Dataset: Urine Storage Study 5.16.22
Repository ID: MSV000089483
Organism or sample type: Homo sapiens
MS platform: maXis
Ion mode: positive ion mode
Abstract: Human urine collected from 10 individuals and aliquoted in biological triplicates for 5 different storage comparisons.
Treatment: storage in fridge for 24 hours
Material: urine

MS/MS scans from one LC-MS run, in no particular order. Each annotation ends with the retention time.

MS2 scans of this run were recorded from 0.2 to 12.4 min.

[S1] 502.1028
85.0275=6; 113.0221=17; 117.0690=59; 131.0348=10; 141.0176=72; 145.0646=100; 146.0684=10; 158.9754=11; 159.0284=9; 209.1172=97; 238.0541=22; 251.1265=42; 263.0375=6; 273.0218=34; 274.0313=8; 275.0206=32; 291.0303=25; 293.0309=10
The ion is C22H26Cl2NO8+. Estimated probability 0.92. Retention 4.64 min.
Annotated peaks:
m/z 85.0275 C4H5O2+
m/z 113.0221 C5H5O3+
m/z 117.0690 C9H9+
m/z 141.0176 C6H5O4+
m/z 145.0646 C10H9O+
m/z 158.9754 C7H5Cl2+
m/z 159.0284 C6H7O5+
m/z 209.1172 C12H17O3+
m/z 238.0541 C7H12NO8+
m/z 251.1265 C14H19O4+
m/z 263.0375 C15H13Cl2+
m/z 273.0218 C16H11Cl2+
m/z 274.0313 C7H13ClNO8+

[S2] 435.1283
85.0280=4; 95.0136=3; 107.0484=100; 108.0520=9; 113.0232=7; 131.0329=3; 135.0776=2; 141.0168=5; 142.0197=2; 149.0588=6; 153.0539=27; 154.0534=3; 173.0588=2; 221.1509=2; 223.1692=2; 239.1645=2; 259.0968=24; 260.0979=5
Likely formula C21H22O10 ([M+H]+, ion C21H23O10+). Estimated probability 0.95. Retention 3.75 min.
Annotated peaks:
m/z 85.0280 C4H5O2+
m/z 107.0484 C7H7O+
m/z 113.0232 C5H5O3+
m/z 141.0168 C6H5O4+
m/z 149.0588 C9H9O2+
m/z 153.0539 C8H9O3+
m/z 259.0968 C15H15O4+ (loss of C6H8O6)

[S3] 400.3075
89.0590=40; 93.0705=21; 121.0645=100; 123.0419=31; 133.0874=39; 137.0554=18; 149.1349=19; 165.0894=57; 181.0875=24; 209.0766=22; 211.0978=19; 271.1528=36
The ion is C22H42NO5+. Estimated probability 0.99. Retention 10.17 min.
Annotated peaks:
m/z 121.0645 C8H9O+
m/z 165.0894 C10H13O2+
m/z 271.1528 C14H23O5+ (loss of C8H19N)

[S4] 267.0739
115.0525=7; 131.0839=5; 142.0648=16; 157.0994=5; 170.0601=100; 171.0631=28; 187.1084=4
Likely formula C13H12N2O3 ([M+Na]+, ion C13H12N2NaO3+). Another ion of the same compound would help confirm this. Estimated probability 0.93. Retention 3.33 min.
Annotated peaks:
m/z 142.0648 C10H8N+ (loss of C3H4NNaO3)
m/z 170.0601 C11H8NO+ (loss of C2H4NNaO2)

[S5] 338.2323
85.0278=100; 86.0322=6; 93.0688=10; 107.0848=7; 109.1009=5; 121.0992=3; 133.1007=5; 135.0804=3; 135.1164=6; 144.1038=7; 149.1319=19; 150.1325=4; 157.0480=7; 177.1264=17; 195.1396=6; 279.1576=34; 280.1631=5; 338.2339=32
The ion is C19H32NO4+. Class: Fatty Acyls. Estimated probability 1.00. Retention 4.46 min.
Annotated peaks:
m/z 85.0278 C4H5O2+
m/z 93.0688 C7H9+
m/z 107.0848 C8H11+
m/z 109.1009 C8H13+
m/z 133.1007 C10H13+
m/z 135.1164 C10H15+
m/z 149.1319 C11H17+ (loss of C8H15NO4)
m/z 157.0480 C7H9O4+ (loss of C12H23N)
m/z 177.1264 C12H17O+ (loss of C7H15NO3)
m/z 279.1576 C16H23O4+ (loss of C3H9N)
m/z 338.2339 precursor

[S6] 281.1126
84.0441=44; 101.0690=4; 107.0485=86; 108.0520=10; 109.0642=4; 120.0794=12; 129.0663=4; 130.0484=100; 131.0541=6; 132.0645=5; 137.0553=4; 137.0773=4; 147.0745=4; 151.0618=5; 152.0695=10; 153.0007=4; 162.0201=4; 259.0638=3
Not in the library, but it fragments like a known compound (NC(=O)CCC(NC(=O)CCc1ccccc1)C(=O)O) offset by +1.9793 = +O -CH2. Likely C13H16N2O5, observed as [M+H]+. The formula is firmer than the structure. Retention 0.62 min.
Annotated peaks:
m/z 84.0441 C4H6NO+ (loss of C9H11NO4)
m/z 107.0485 C7H7O+ (loss of C6H10N2O4)
m/z 129.0663 C5H9N2O2+ (loss of C8H8O3)
m/z 130.0484 C5H8NO3+ (loss of C8H9NO2)
m/z 152.0695 C8H10NO2+ (loss of C5H7NO3)

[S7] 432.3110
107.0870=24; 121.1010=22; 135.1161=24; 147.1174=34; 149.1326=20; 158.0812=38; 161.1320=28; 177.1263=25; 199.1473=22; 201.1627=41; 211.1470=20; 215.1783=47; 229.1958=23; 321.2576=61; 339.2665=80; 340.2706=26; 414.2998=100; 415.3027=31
C26H43NO5, seen as [M+H-H2O]+. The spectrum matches glycodeoxycholic acid, CC(CCC(=O)NCC(=O)O)C1CCC2C3CCC4CC(O)CCC4(C)C3CC(O)C12C (MSI level 2). (Lipids and lipid-like molecules / Steroids and steroid derivatives). Retention 4.97 min.
Annotated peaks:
m/z 121.1010 C9H13+
m/z 135.1161 C10H15+
m/z 149.1326 C11H17+
m/z 158.0812 C7H12NO3+ from *C(C)CCC(=O)NCC(=O)O
m/z 161.1320 C12H17+
m/z 177.1263 C12H17O+
m/z 199.1473 C15H19+
m/z 201.1627 C15H21+
m/z 211.1470 C16H19+
m/z 215.1783 C16H23+
m/z 321.2576 C24H33+ (loss of C2H9NO4)
m/z 339.2665 C24H35O+ (loss of C2H7NO3)
m/z 414.2998 C26H40NO3+ (loss of H2O)

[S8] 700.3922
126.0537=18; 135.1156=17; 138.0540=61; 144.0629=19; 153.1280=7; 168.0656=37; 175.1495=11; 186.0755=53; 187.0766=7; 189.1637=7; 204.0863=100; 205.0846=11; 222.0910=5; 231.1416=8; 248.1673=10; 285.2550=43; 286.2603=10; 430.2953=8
Likely formula C35H57NO13 ([M+H]+, ion C35H58NO13+). Class: Steroids and steroid derivatives. Estimated probability 0.90. Retention 4.31 min.
Annotated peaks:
m/z 126.0537 C6H8NO2+
m/z 135.1156 C10H15+
m/z 138.0540 C7H8NO2+
m/z 168.0656 C8H10NO3+
m/z 186.0755 C8H12NO4+
m/z 189.1637 C14H21+
m/z 204.0863 C8H14NO5+
m/z 205.0846 C12H13O3+
m/z 222.0910 C15H12NO+
m/z 285.2550 C21H33+
m/z 430.2953 C26H40NO4+

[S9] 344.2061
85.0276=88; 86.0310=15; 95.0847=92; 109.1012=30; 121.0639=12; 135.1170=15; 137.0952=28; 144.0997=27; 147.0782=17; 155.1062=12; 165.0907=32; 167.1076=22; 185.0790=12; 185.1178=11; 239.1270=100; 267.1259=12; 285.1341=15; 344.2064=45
The ion is C17H30NO6+. Estimated probability 0.96. Retention 3.21 min.
Annotated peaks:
m/z 85.0276 C4H5O2+
m/z 95.0847 C7H11+
m/z 109.1012 C8H13+
m/z 121.0639 C8H9O+
m/z 135.1170 C10H15+
m/z 137.0952 C9H13O+
m/z 155.1062 C9H15O2+ (loss of C8H15NO4)
m/z 165.0907 C10H13O2+ (loss of C7H17NO4)
m/z 185.0790 C9H13O4+ (loss of C8H17NO2)
m/z 239.1270 C13H19O4+ (loss of C4H11NO2)
m/z 344.2064 precursor

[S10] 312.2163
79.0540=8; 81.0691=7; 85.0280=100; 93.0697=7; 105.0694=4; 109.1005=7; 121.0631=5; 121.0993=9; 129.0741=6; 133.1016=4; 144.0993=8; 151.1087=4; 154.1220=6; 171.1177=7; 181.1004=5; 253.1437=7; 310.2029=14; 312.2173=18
The ion is C17H30NO4+. Class: Fatty Acyls. Estimated probability 1.00. Retention 4.14 min.
Annotated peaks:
m/z 79.0540 C6H7+
m/z 81.0691 C6H9+
m/z 85.0280 C4H5O2+
m/z 93.0697 C7H9+
m/z 105.0694 C8H9+
m/z 109.1005 C8H13+
m/z 133.1016 C10H13+ (loss of C7H17NO4)
m/z 154.1220 C9H16NO+ (loss of C8H14O3)
m/z 181.1004 C14H13+ (loss of C3H17NO4)
m/z 253.1437 C14H21O4+ (loss of C3H9N)
m/z 312.2173 precursor
